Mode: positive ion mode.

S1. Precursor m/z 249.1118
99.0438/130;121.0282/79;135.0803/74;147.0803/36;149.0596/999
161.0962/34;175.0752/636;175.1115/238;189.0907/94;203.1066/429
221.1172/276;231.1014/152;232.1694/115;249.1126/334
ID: Composition C14H17O4+; not identified further. Estimated probability 1.00. It comes off at 391 s.
Peaks: 249.1126 = precursor; 231.1014 = C14H15O3+ (H2O lost); 221.1172 = C13H17O3+ (CO lost); 203.1066 = C13H15O2+ (CH2O2 lost); 189.0907 = C12H13O2+ (C2H4O2 lost); 175.1115 = C12H15O+ (C2H2O3 lost); 175.0752 = C11H11O2+ (C3H6O2 lost); 149.0596 = C9H9O2+; 135.0803 = C9H11O+; 121.0282 = C7H5O2+; 99.0438 = C5H7O2+

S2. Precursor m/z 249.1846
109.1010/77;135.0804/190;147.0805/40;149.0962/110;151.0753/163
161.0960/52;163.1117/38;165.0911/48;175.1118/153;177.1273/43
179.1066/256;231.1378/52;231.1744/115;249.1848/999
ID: C16H25O2+; most likely C16H24O2 as [M+H]+. No structure assigned. Estimated probability 0.97. It comes off at 579 s.
Peaks: 249.1848 = precursor; 231.1744 = C16H23O+ (H2O lost); 179.1066 = C11H15O2+ (C5H10 lost); 177.1273 = C12H17O+ (C4H8O lost); 175.1118 = C12H15O+ (C4H10O lost); 165.0911 = C10H13O2+ (C6H12 lost); 163.1117 = C11H15O+ (C5H10O lost); 161.0960 = C11H13O+ (C5H12O lost); 151.0753 = C9H11O2+ (C7H14 lost); 149.0962 = C10H13O+; 147.0805 = C10H11O+; 135.0804 = C9H11O+; 109.1010 = C8H13+

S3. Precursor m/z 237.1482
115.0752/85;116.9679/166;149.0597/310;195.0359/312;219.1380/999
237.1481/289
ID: C14H21O3+; most likely C14H20O3 as [M+H]+. No structure assigned. Class: Organooxygen compounds. Estimated probability 1.00. It comes off at 371 s.
Peaks: 237.1481 = precursor; 219.1380 = C14H19O2+ (H2O lost); 149.0597 = C9H9O2+ (C5H12O lost); 115.0752 = C6H11O2+

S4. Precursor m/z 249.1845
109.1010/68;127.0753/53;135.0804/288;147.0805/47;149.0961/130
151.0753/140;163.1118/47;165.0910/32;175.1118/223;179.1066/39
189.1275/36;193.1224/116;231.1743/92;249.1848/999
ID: Composition C16H25O2+; not identified further. Estimated probability 1.00. It comes off at 519 s.
Peaks: 249.1848 = precursor; 231.1743 = C16H23O+ (H2O lost); 193.1224 = C12H17O2+ (C4H8 lost); 189.1275 = C13H17O+ (C3H8O lost); 179.1066 = C11H15O2+ (C5H10 lost); 175.1118 = C12H15O+ (C4H10O lost); 165.0910 = C10H13O2+ (C6H12 lost); 163.1118 = C11H15O+ (C5H10O lost); 151.0753 = C9H11O2+ (C7H14 lost); 149.0961 = C10H13O+; 147.0805 = C10H11O+; 135.0804 = C9H11O+; 127.0753 = C7H11O2+; 109.1010 = C8H13+

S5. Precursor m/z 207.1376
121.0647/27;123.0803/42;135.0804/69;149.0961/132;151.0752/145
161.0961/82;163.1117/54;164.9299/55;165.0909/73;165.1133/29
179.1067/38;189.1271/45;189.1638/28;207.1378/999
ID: C13H19O2+; most likely C13H18O2 as [M+H]+. No structure assigned. Estimated probability 0.78. It comes off at 492 s.
Peaks: 207.1378 = precursor; 189.1271 = C13H17O+ (H2O lost); 179.1067 = C11H15O2+ (C2H4 lost); 165.0909 = C10H13O2+ (C3H6 lost); 163.1117 = C11H15O+ (C2H4O lost); 161.0961 = C11H13O+ (C2H6O lost); 151.0752 = C9H11O2+ (C4H8 lost); 149.0961 = C10H13O+ (C3H6O lost); 135.0804 = C9H11O+ (C4H8O lost); 123.0803 = C8H11O+ (C5H8O lost); 121.0647 = C8H9O+ (C5H10O lost)

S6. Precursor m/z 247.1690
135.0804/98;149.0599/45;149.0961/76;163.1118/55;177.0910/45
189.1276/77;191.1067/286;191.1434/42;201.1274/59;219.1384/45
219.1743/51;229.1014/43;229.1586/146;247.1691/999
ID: Composition C16H23O2+; not identified further. Estimated probability 0.99. It comes off at 588 s.
Peaks: 247.1691 = precursor; 229.1586 = C16H21O+ (H2O lost); 219.1743 = C15H23O+ (CO lost); 219.1384 = C14H19O2+ (C2H4 lost); 201.1274 = C14H17O+ (C2H6O lost); 191.1434 = C13H19O+ (C3H4O lost); 191.1067 = C12H15O2+ (C4H8 lost); 189.1276 = C13H17O+ (C3H6O lost); 177.0910 = C11H13O2+ (C5H10 lost); 163.1118 = C11H15O+ (C5H8O lost); 149.0961 = C10H13O+ (C6H10O lost); 149.0599 = C9H9O2+ (C7H14 lost); 135.0804 = C9H11O+

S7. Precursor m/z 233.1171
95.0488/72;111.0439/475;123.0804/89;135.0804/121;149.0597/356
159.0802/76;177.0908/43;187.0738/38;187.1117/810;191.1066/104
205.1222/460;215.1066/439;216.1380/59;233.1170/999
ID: C14H17O3+; most likely C14H16O3 as [M+H]+. No structure assigned. Estimated probability 0.70. It comes off at 328 s.
Peaks: 233.1170 = precursor; 215.1066 = C14H15O2+ (H2O lost); 205.1222 = C13H17O2+ (CO lost); 191.1066 = C12H15O2+ (C2H2O lost); 187.1117 = C13H15O+ (CH2O2 lost); 177.0908 = C11H13O2+ (C3H4O lost); 159.0802 = C11H11O+ (C3H6O2 lost); 149.0597 = C9H9O2+ (C5H8O lost); 135.0804 = C9H11O+ (C5H6O2 lost); 123.0804 = C8H11O+; 111.0439 = C6H7O2+; 95.0488 = C6H7O+

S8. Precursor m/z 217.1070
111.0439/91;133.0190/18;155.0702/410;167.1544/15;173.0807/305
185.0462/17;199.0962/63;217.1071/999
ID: Ion C10H17O5+; neutral C10H16O5, RDBE 3; structure open. It comes off at 76 s.
Peaks: 217.1071 = precursor; 199.0962 = C10H15O4+ (H2O lost); 173.0807 = C8H13O4+ (C2H4O lost); 155.0702 = C8H11O3+ (C2H6O2 lost); 111.0439 = C6H7O2+

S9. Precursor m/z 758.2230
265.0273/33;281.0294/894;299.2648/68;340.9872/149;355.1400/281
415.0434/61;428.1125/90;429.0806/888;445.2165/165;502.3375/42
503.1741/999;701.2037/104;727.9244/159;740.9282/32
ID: Unassigned. It comes off at 103 s.

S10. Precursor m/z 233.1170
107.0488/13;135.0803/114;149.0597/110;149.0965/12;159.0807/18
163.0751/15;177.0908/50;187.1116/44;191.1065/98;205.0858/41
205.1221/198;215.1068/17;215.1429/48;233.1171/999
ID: Composition C14H17O3+; not identified further. Estimated probability 0.99. It comes off at 477 s.
Peaks: 233.1171 = precursor; 215.1068 = C14H15O2+ (H2O lost); 205.1221 = C13H17O2+ (CO lost); 205.0858 = C12H13O3+ (C2H4 lost); 191.1065 = C12H15O2+ (C2H2O lost); 187.1116 = C13H15O+ (CH2O2 lost); 177.0908 = C11H13O2+ (C3H4O lost); 163.0751 = C10H11O2+ (C4H6O lost); 159.0807 = C11H11O+ (C3H6O2 lost); 149.0965 = C10H13O+ (C4H4O2 lost); 149.0597 = C9H9O2+ (C5H8O lost); 135.0803 = C9H11O+ (C5H6O2 lost); 107.0488 = C7H7O+

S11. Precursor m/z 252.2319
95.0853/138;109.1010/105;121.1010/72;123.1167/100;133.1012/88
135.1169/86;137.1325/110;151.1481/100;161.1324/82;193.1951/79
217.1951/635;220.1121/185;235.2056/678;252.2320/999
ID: Composition C16H30NO+; not identified further. Class: Fatty Acyls. Estimated probability 0.98. It comes off at 562 s.
Peaks: 252.2320 = precursor; 235.2056 = C16H27O+ (NH3 lost); 217.1951 = C16H25+ (H2O + NH3 lost); 193.1951 = C14H25+ (C2H5NO lost); 151.1481 = C11H19+; 137.1325 = C10H17+; 135.1169 = C10H15+; 133.1012 = C10H13+; 123.1167 = C9H15+; 121.1010 = C9H13+; 109.1010 = C8H13+; 95.0853 = C7H11+

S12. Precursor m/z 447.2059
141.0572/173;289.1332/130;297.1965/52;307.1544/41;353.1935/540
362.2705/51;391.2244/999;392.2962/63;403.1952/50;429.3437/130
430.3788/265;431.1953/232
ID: Unassigned. It comes off at 619 s.

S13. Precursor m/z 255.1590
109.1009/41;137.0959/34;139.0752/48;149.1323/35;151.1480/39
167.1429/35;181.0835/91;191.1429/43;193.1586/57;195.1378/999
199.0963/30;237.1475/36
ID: Composition C14H23O4+; not identified further. Estimated probability 0.98. It comes off at 252 s.
Peaks: 195.1378 = C12H19O2+ (C2H4O2 lost); 193.1586 = C13H21O+ (CH2O3 lost); 191.1429 = C13H19O+ (CH2O2 + H2O lost); 139.0752 = C8H11O2+; 109.1009 = C8H13+

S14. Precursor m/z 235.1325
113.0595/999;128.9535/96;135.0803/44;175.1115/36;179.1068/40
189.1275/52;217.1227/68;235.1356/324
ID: Composition C14H19O3+; not identified further. Estimated probability 0.99. It comes off at 406 s.
Peaks: 217.1227 = C14H17O2+ (H2O lost); 189.1275 = C13H17O+ (CH2O2 lost); 179.1068 = C11H15O2+ (C3H4O lost); 135.0803 = C9H11O+; 113.0595 = C6H9O2+

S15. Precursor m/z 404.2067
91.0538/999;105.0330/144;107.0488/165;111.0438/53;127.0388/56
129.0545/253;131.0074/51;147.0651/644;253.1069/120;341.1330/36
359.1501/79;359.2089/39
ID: Composition C22H30NO6+; not identified further. Estimated probability 0.94. It comes off at 355 s.
Peaks: 359.1501 = C20H23O6+ (C2H7N lost); 253.1069 = C13H17O5+; 147.0651 = C6H11O4+; 129.0545 = C6H9O3+; 127.0388 = C6H7O3+; 111.0438 = C6H7O2+; 107.0488 = C7H7O+; 105.0330 = C7H5O+; 91.0538 = C7H7+

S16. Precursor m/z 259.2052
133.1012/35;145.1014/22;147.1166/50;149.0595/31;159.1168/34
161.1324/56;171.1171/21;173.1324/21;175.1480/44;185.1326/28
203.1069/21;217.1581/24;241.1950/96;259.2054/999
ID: Composition C18H27O+; not identified further. Estimated probability 1.00. It comes off at 533 s.
Peaks: 259.2054 = precursor; 241.1950 = C18H25+ (H2O lost); 217.1581 = C15H21O+ (C3H6 lost); 185.1326 = C14H17+ (C4H10O lost); 175.1480 = C13H19+ (C5H8O lost); 173.1324 = C13H17+ (C5H10O lost); 171.1171 = C13H15+ (C5H12O lost); 161.1324 = C12H17+ (C6H10O lost); 159.1168 = C12H15+; 147.1166 = C11H15+; 145.1014 = C11H13+; 133.1012 = C10H13+

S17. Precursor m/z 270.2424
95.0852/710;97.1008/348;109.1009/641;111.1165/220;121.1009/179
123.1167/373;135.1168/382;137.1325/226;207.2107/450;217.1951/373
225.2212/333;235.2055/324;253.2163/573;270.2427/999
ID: Composition C16H32NO2+; not identified further. Estimated probability 0.99. It comes off at 583 s.
Peaks: 270.2427 = precursor; 253.2163 = C16H29O2+ (NH3 lost); 235.2055 = C16H27O+ (H2O + NH3 lost); 225.2212 = C15H29O+ (CH3NO lost); 217.1951 = C16H25+ (2 H2O + NH3 lost); 207.2107 = C15H27+ (CH5NO2 lost); 137.1325 = C10H17+; 135.1168 = C10H15+; 123.1167 = C9H15+; 121.1009 = C9H13+; 111.1165 = C8H15+; 109.1009 = C8H13+; 97.1008 = C7H13+; 95.0852 = C7H11+

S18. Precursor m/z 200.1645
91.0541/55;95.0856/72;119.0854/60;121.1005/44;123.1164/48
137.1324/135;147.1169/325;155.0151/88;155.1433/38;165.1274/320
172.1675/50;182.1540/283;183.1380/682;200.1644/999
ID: Composition C11H22NO2+; not identified further. Estimated probability 0.97. It comes off at 305 s.
Peaks: 200.1644 = precursor; 183.1380 = C11H19O2+ (NH3 lost); 182.1540 = C11H20NO+ (H2O lost); 165.1274 = C11H17O+ (H2O + NH3 lost); 155.1433 = C10H19O+ (CH3NO lost); 147.1169 = C11H15+ (2 H2O + NH3 lost); 137.1324 = C10H17+ (CH5NO2 lost); 123.1164 = C9H15+ (C2H7NO2 lost); 121.1005 = C9H13+ (C2H9NO2 lost); 119.0854 = C9H11+ (C2H11NO2 lost); 95.0856 = C7H11+; 91.0541 = C7H7+

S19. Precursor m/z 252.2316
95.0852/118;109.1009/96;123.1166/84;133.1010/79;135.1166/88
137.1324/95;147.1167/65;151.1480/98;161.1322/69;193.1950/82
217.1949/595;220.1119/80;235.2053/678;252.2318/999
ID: Composition C16H30NO+; not identified further. Class: Fatty Acyls. Estimated probability 0.98. It comes off at 503 s.
Peaks: 252.2318 = precursor; 235.2053 = C16H27O+ (NH3 lost); 217.1949 = C16H25+ (H2O + NH3 lost); 193.1950 = C14H25+ (C2H5NO lost); 151.1480 = C11H19+; 137.1324 = C10H17+; 135.1166 = C10H15+; 133.1010 = C10H13+; 123.1166 = C9H15+; 109.1009 = C8H13+; 95.0852 = C7H11+

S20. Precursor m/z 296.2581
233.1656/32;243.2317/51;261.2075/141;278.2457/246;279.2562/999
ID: Composition C18H34NO2+; not identified further. Estimated probability 0.97. It comes off at 359 s.
Peaks: 243.2317 = C15H31O2+ (C3H3N lost)

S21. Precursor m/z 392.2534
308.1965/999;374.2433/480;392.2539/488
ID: C21H34N3O4+; most likely C21H33N3O4 as [M+H]+. No structure assigned. Class: Benzene and substituted derivatives. Estimated probability 0.99. It comes off at 593 s.
Peaks: 392.2539 = precursor; 374.2433 = C21H32N3O3+ (H2O lost); 308.1965 = C16H26N3O3+ (C5H8O lost)
Candidates for C21H33N3O4 [M+H]+, with the chance of each: CC(C)(C)C(=O)Nc1cc(NC(=O)C(C)(C)C)c(O)c(NC(=O)C(C)(C)C)c1 (in silico): 0.04; CC(C)CC(=O)Nc1cc(NC(=O)CC(C)C)c(O)c(NC(=O)CC(C)C)c1 (in silico): 0.04; CCCCC(=O)Nc1cc(NC(=O)CCCC)c(O)c(NC(=O)CCCC)c1 (in silico): 0.03; something else: 0.89

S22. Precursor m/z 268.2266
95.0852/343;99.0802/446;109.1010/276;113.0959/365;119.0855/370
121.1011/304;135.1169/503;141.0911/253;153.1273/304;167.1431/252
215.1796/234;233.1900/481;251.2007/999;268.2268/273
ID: Composition C16H30NO2+; not identified further. Estimated probability 0.99. It comes off at 532 s.
Peaks: 268.2268 = precursor; 251.2007 = C16H27O2+ (NH3 lost); 233.1900 = C16H25O+ (H2O + NH3 lost); 215.1796 = C16H23+ (2 H2O + NH3 lost); 167.1431 = C11H19O+; 153.1273 = C10H17O+; 141.0911 = C8H13O2+; 135.1169 = C10H15+; 121.1011 = C9H13+; 119.0855 = C9H11+; 113.0959 = C7H13O+; 109.1010 = C8H13+; 99.0802 = C6H11O+; 95.0852 = C7H11+

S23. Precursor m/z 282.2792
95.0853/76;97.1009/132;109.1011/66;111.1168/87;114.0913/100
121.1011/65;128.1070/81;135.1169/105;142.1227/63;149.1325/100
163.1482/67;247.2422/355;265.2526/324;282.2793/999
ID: FA 18:1 amide, C18H35NO, [M+H]+ (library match). Double-bond position and branching are not determined. Class: fatty acid amide. It comes off at 122 s.
Peaks: 282.2793 = precursor; 265.2526 = C18H33O+ (NH3 lost); 247.2422 = C18H31+ (H2O + NH3 lost); 149.1325 = C11H17+; 142.1227 = C8H16NO+; 135.1169 = C10H15+; 128.1070 = C7H14NO+; 121.1011 = C9H13+; 114.0913 = C6H12NO+; 111.1168 = C8H15+; 109.1011 = C8H13+; 97.1009 = C7H13+; 95.0853 = C7H11+

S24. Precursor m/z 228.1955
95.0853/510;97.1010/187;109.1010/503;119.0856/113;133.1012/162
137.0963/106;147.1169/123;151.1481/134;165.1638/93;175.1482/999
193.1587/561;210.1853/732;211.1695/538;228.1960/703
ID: Composition C13H26NO2+; not identified further. Class: Fatty Acyls. Estimated probability 1.00. It comes off at 369 s.
Peaks: 228.1960 = precursor; 211.1695 = C13H23O2+ (NH3 lost); 210.1853 = C13H24NO+ (H2O lost); 193.1587 = C13H21O+ (H2O + NH3 lost); 175.1482 = C13H19+ (2 H2O + NH3 lost); 165.1638 = C12H21+ (CH5NO2 lost); 151.1481 = C11H19+ (C2H7NO2 lost); 147.1169 = C11H15+ (C2H11NO2 lost); 133.1012 = C10H13+ (C3H13NO2 lost); 119.0856 = C9H11+; 109.1010 = C8H13+; 97.1010 = C7H13+; 95.0853 = C7H11+

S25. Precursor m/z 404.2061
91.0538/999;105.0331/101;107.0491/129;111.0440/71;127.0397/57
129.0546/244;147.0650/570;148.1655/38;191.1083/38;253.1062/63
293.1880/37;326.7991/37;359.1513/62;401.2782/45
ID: Composition C22H30NO6+; not identified further. Estimated probability 0.94. It comes off at 292 s.
Peaks: 253.1062 = C13H17O5+; 147.0650 = C6H11O4+; 129.0546 = C6H9O3+; 127.0397 = C6H7O3+; 111.0440 = C6H7O2+; 107.0491 = C7H7O+; 105.0331 = C7H5O+; 91.0538 = C7H7+

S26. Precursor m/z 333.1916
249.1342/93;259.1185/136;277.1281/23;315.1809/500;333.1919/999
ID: C17H25N4O3+; most likely C17H24N4O3 as [M+H]+. No structure assigned. Estimated probability 0.99. It comes off at 398 s.
Peaks: 333.1919 = precursor; 315.1809 = C17H23N4O2+ (H2O lost); 259.1185 = C13H15N4O2+ (C4H10O lost); 249.1342 = C12H17N4O2+ (C5H8O lost)
Candidates for C17H24N4O3 [M+H]+, with the chance of each: CN(C)c1cc2c(cc1NC(=O)C(C)(C)C)n(C)c(=O)c(=O)n2C: 0.13; CC(C)c1cnc2c(c1NC(=O)C(C)(C)C)c(=O)n(C)c(=O)n2C: 0.07; CCCc1cnc2c(c1NC(=O)C(C)(C)C)c(=O)n(C)c(=O)n2C: 0.05; something else: 0.75

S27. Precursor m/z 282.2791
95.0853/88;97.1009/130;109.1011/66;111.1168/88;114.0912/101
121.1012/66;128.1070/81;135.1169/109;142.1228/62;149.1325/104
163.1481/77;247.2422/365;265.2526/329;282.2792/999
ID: Lipid FA 18:1 amide (C18H35NO, [M+H]+), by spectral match. The chain is known only by its carbons and double bonds. (fatty acid amide). It comes off at 62 s.
Peaks: 282.2792 = precursor; 265.2526 = C18H33O+ (NH3 lost); 247.2422 = C18H31+ (H2O + NH3 lost); 149.1325 = C11H17+; 142.1228 = C8H16NO+; 135.1169 = C10H15+; 128.1070 = C7H14NO+; 121.1012 = C9H13+; 114.0912 = C6H12NO+; 111.1168 = C8H15+; 109.1011 = C8H13+; 97.1009 = C7H13+; 95.0853 = C7H11+

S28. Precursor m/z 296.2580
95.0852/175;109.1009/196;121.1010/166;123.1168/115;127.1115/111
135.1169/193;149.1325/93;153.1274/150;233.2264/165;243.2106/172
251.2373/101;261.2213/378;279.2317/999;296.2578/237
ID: Composition C18H34NO2+; not identified further. Estimated probability 0.98. It comes off at 572 s.
Peaks: 296.2578 = precursor; 279.2317 = C18H31O2+ (NH3 lost); 261.2213 = C18H29O+ (H2O + NH3 lost); 251.2373 = C17H31O+ (CH3NO lost); 243.2106 = C18H27+ (2 H2O + NH3 lost); 233.2264 = C17H29+ (CH5NO2 lost); 153.1274 = C10H17O+; 149.1325 = C11H17+; 135.1169 = C10H15+; 127.1115 = C8H15O+; 123.1168 = C9H15+; 121.1010 = C9H13+; 109.1009 = C8H13+; 95.0852 = C7H11+

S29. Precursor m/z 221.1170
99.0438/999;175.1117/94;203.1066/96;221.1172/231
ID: Composition C13H17O3+; not identified further. Estimated probability 1.00. It comes off at 362 s.
Peaks: 221.1172 = precursor; 203.1066 = C13H15O2+ (H2O lost); 175.1117 = C12H15O+ (CH2O2 lost); 99.0438 = C5H7O2+

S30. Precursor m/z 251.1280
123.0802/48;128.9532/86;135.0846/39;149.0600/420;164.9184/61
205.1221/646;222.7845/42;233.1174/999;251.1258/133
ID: C14H19O4+; most likely C14H18O4 as [M+H]+. No structure assigned. Class: Organooxygen compounds. Estimated probability 0.98. It comes off at 210 s.
Peaks: 251.1258 = precursor; 233.1174 = C14H17O3+ (H2O lost); 205.1221 = C13H17O2+ (CH2O2 lost); 149.0600 = C9H9O2+; 123.0802 = C8H11O+
Candidates for C14H18O4 [M+H]+, with the chance of each: 5-(4-ethoxyphenyl)-3-methyl-5-oxopentanoic acid, CCOc1ccc(C(=O)CC(C)CC(=O)O)cc1: 0.22; 6-(4-ethoxyphenyl)-6-oxohexanoic acid, CCOc1ccc(C(=O)CCCCC(=O)O)cc1: 0.17; something else: 0.61

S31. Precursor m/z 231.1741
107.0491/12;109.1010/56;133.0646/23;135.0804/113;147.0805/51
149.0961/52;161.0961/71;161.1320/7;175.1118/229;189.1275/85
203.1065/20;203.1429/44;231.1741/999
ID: Composition C16H23O+; not identified further. Estimated probability 0.99. It comes off at 564 s.
Peaks: 231.1741 = precursor; 203.1429 = C14H19O+ (C2H4 lost); 189.1275 = C13H17O+ (C3H6 lost); 175.1118 = C12H15O+ (C4H8 lost); 161.0961 = C11H13O+ (C5H10 lost); 149.0961 = C10H13O+ (C6H10 lost); 147.0805 = C10H11O+ (C6H12 lost); 135.0804 = C9H11O+ (C7H12 lost); 133.0646 = C9H9O+ (C7H14 lost); 109.1010 = C8H13+; 107.0491 = C7H7O+

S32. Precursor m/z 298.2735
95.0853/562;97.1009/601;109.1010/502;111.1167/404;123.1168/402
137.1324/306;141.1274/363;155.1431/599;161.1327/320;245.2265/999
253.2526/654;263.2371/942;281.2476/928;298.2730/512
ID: Composition C18H36NO2+; not identified further. Estimated probability 0.98. It comes off at 599 s.
Peaks: 298.2730 = precursor; 281.2476 = C18H33O2+ (NH3 lost); 263.2371 = C18H31O+ (H2O + NH3 lost); 253.2526 = C17H33O+ (CH3NO lost); 245.2265 = C18H29+ (2 H2O + NH3 lost); 161.1327 = C12H17+; 155.1431 = C10H19O+; 141.1274 = C9H17O+; 137.1324 = C10H17+; 123.1168 = C9H15+; 111.1167 = C8H15+; 109.1010 = C8H13+; 97.1009 = C7H13+; 95.0853 = C7H11+
Candidates for C18H35NO2 [M+H]+, with the chance of each: 10-oxooctadecanamide, CCCCCCCCC(=O)CCCCCCCCC(N)=O: 0.42; 8-(3-octyloxiran-2-yl)octanamide, CCCCCCCCC1OC1CCCCCCCC(N)=O: 0.08; something else: 0.50

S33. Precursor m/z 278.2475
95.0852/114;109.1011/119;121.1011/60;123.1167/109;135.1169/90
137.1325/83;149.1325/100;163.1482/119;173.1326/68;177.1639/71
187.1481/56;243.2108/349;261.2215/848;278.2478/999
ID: Composition C18H32NO+; not identified further. Estimated probability 0.98. It comes off at 597 s.
Peaks: 278.2478 = precursor; 261.2215 = C18H29O+ (NH3 lost); 243.2108 = C18H27+ (H2O + NH3 lost); 177.1639 = C13H21+; 163.1482 = C12H19+; 149.1325 = C11H17+; 137.1325 = C10H17+; 135.1169 = C10H15+; 123.1167 = C9H15+; 121.1011 = C9H13+; 109.1011 = C8H13+; 95.0852 = C7H11+

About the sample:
Organism: Homo sapiens
Instrument: LTQ Orbitrap Velos
Study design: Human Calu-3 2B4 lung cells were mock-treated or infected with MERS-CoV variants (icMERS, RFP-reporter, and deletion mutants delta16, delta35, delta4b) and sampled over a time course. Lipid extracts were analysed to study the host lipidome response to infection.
Run details: time: 18 hours; treatment: MERS-CoV delta4b mutant infection; material: Calu-3 2B4 cells; method: lipidomics, positive mode
Study: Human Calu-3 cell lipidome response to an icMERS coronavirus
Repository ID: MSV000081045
